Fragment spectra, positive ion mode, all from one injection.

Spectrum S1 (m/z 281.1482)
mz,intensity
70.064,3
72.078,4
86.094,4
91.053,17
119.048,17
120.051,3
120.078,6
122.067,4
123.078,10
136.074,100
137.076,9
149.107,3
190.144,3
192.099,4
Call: Formula C14H20N2O4, ion [M+H]+. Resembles Tyrosyl-Valine (CC(C)C(NC(=O)C(N)Cc1ccc(O)cc1)C(=O)O) but not peak for peak; possibly an isomer. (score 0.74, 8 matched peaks). RT = 0.6 min.
Peak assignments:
70.064: C4H8N+
91.053: C7H7+ loss of C7H14N2O4
119.048: C8H7O+ loss of C6H14N2O3
136.074: C8H10NO+ loss of C6H11NO3

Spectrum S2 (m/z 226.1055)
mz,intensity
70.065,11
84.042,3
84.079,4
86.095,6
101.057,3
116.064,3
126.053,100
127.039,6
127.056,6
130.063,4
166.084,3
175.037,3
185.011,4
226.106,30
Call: Likely formula C11H15NO4 ([M+H]+, ion C11H16NO4+). RT = 0.7 min.
Peak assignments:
70.065: C4H8N+ loss of C7H8O4
84.079: C5H10N+ loss of C6H6O4
86.095: C5H12N+ loss of C6H4O4
126.053: C6H8NO2+ loss of C5H8O2
130.063: C9H8N+ loss of C2H8O4
226.106: C11H16NO4+ (precursor)
Possible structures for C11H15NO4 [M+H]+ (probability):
5-(3-hydroxy-2-methyl-4-oxo-1-pyridinyl)pentanoic acid, Cc1c(O)c(=O)ccn1CCCCC(=O)O: 0.22
other: 0.78

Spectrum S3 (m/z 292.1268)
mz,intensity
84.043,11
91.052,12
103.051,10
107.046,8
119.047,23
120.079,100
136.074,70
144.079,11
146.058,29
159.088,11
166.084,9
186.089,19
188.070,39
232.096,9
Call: The ion is C14H18N3O4+. Likely class: Carboxylic acids and derivatives. RT = 1.4 min.
Peak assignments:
84.043: C4H6NO+
119.047: C8H7O+ loss of C6H11N3O3
120.079: C8H10N+ loss of C6H8N2O4
136.074: C8H10NO+ loss of C6H8N2O3
144.079: C10H10N+ loss of C4H8N2O4
146.058: C9H8NO+ loss of C5H10N2O3
166.084: C9H12NO2+ loss of C5H6N2O2
186.089: C12H12NO+ loss of C2H6N2O3
Possible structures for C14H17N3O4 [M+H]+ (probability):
NC(CO)C(=O)NC(Cc1c[nH]c2ccccc12)C(=O)O: 0.30
Trp-Ser, NC(Cc1c[nH]c2ccccc12)C(=O)NC(CO)C(=O)O: 0.03
other: 0.67

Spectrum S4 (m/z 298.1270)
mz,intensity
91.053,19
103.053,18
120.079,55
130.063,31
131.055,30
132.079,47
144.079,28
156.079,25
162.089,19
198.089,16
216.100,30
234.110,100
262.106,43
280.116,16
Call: Likely formula C14H19NO6 ([M+H]+, ion C14H20NO6+). RT = 0.5 min.
Peak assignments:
91.053: C7H7+
103.053: C8H7+ loss of C6H13NO6
120.079: C8H10N+ loss of C6H10O6
130.063: C9H8N+ loss of C5H12O6
132.079: C9H10N+ loss of C5H10O6
144.079: C10H10N+ loss of C4H10O6
156.079: C11H10N+ loss of C3H10O6
162.089: C10H12NO+ loss of C4H8O5
198.089: C13H12NO+ loss of CH8O5
216.100: C13H14NO2+ loss of CH6O4
234.110: C13H16NO3+ loss of CH2O2 + H2O
262.106: C14H16NO4+ loss of 2 H2O
280.116: C14H18NO5+ loss of H2O
Possible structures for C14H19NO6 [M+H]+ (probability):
O=C(O)C(Cc1ccccc1)NCC1(O)OCC(O)C1O: 0.28
O=CC(NC(Cc1ccccc1)C(=O)O)C(O)C(O)CO (in silico): 0.05
O=C(O)C(Cc1ccccc1)N=CC(O)C(O)C(O)CO (in silico): 0.03
other: 0.64

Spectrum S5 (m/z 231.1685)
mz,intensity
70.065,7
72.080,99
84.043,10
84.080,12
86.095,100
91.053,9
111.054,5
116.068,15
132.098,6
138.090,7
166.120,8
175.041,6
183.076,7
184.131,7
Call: Formula C11H22N2O3, ion [M+H]+. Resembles ValylIsoleucine (CCC(C)C(NC(=O)C(N)C(C)C)C(=O)O) but not peak for peak; possibly an isomer. The isomer Leucylvaline (CC(C)CC(N)C(=O)NC(C(=O)O)C(C)C) fits about as well. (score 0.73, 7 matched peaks). RT = 0.8 min.
Peak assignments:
70.065: C4H8N+ loss of C7H15NO3
72.080: C4H10N+ loss of C7H13NO3
84.080: C5H10N+ loss of C6H13NO3
86.095: C5H12N+ loss of C6H11NO3

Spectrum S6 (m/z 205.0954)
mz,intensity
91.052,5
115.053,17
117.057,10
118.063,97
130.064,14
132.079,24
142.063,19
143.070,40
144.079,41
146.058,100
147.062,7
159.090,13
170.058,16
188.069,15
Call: Level 2: Tryptophan | C11H12N2O2 | [M+H]+ | NC(Cc1c[nH]c2ccccc12)C(=O)O. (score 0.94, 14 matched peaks). RT = 0.8 min.
Peak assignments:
91.052: C7H7+ loss of C4H6N2O2
115.053: C9H7+ loss of C2H6N2O2
118.063: C8H8N+ (*c1c[nH]c2ccccc12)
130.064: C9H8N+ indolylmethyl (quinolinium)
132.079: C9H10N+ (*Cc1c[nH]c2ccccc12)
142.063: C10H8N+ loss of CH5NO2
143.070: C10H9N+•
144.079: C10H10N+ loss of CH3NO2
146.058: C9H8NO+ loss of C2H5NO
159.090: C10H11N2+ tryptophan immonium
170.058: C11H8NO+ loss of H2O + NH3
188.069: C11H10NO2+ loss of NH3

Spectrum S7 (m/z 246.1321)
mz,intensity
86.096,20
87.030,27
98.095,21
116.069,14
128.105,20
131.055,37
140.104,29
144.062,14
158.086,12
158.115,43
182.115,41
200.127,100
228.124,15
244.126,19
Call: The ion is C11H20NO5+. Likely class: Carboxylic acids and derivatives. RT = 0.4 min.
Peak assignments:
86.096: C5H12N+ loss of C6H8O5
98.095: C6H12N+ loss of C5H8O5
116.069: C5H10NO2+ loss of C6H10O3
128.105: C7H14NO+ loss of C4H6O4
140.104: C8H14NO+ loss of C3H6O4
158.115: C8H16NO2+ loss of C3H4O3
182.115: C10H16NO2+ loss of CH2O2 + H2O
200.127: C10H18NO3+ loss of CH2O2

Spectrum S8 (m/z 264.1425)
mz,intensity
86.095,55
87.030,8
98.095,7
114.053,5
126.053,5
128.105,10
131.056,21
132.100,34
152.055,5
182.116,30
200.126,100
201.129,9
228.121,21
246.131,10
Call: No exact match. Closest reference: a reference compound, CC(C)(C)C(N)C(=O)OCC(=O)C(O)C(O)C(O)CO ([M+H]+ 294.1547), shifted by -30.0106 (-CH2O). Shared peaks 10, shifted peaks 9. Formula C11H21NO6, [M+H]+. Treat the relationship as a lead only. RT = 0.4 min.
Peak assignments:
86.095: C5H12N+ loss of C6H10O6
98.095: C6H12N+ loss of C5H10O6
126.053: C6H8NO2+ loss of C5H14O4
128.105: C7H14NO+ loss of C4H8O5
132.100: C6H14NO2+ loss of C5H8O4
182.116: C10H16NO2+ loss of CH6O4
200.126: C10H18NO3+ loss of CH2O2 + H2O
228.121: C11H18NO4+ loss of 2 H2O
246.131: C11H20NO5+ loss of H2O

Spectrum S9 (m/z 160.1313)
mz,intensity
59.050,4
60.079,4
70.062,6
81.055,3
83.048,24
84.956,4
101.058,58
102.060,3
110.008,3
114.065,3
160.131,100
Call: The ion is C8H18NO2+. RT = 0.2 min.
Peak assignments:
60.079: C3H10N+ loss of C5H8O2
83.048: C5H7O+ loss of C3H11NO
101.058: C5H9O2+ loss of C3H9N
160.131: C8H18NO2+ (precursor)

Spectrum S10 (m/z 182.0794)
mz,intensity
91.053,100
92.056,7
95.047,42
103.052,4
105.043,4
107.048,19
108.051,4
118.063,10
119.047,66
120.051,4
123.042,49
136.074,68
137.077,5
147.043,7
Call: Tyrosine, C9H11NO3, [M+H]+, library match (level 2). SMILES C(N)(Cc1ccc(O)cc1)C(=O)O. RT = 0.3 min.
Peak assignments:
91.053: C7H7+ benzyl/tropylium
103.052: C8H7+ loss of CH5NO3
107.048: C7H7O+ hydroxybenzyl
118.063: C8H8N+ loss of CH2O2 + H2O
119.047: C8H7O+ loss of CH5NO2
123.042: C7H7O2+ loss of C2H5NO
136.074: C8H10NO+ tyrosine immonium
147.043: C9H7O2+ loss of H2O + NH3

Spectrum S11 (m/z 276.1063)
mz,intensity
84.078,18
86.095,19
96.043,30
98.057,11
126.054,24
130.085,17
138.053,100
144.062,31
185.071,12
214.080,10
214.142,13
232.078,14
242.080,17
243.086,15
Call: The ion is C11H18NO7+. RT = 0.5 min.
Peak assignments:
86.095: C5H12N+ loss of C6H6O7
96.043: C5H6NO+ loss of C6H12O6
126.054: C6H8NO2+ loss of C5H10O5
130.085: C6H12NO2+ loss of C5H6O5
138.053: C7H8NO2+ loss of C4H10O5
232.078: C9H14NO6+ loss of C2H4O
Possible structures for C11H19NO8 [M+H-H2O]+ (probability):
N-Acetylmuramic Acid, CC(=O)NC1C(O)OC(CO)C(O)C1OC(C)C(=O)O: 0.40
other: 0.60

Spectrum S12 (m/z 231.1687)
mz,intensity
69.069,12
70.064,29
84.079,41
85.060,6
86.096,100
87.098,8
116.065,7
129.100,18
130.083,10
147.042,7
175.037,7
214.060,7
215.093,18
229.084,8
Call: Likely formula C11H22N2O3 ([M+H]+, ion C11H23N2O3+). RT = 0.6 min.
Peak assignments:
69.069: C5H9+ loss of C6H14N2O3
70.064: C4H8N+ loss of C7H15NO3
84.079: C5H10N+ loss of C6H13NO3
86.096: C5H12N+ loss of C6H11NO3
129.100: C6H13N2O+ loss of C5H10O2

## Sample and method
Species: Homo sapiens
Acquired on: maXis
Preparation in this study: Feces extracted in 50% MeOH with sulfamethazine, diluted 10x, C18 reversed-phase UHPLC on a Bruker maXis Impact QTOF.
Treatment: no buffer
Method: C18 RP-UHPLC, Bruker maXis Impact
Material: feces
Extract: 50% methanol
Clinical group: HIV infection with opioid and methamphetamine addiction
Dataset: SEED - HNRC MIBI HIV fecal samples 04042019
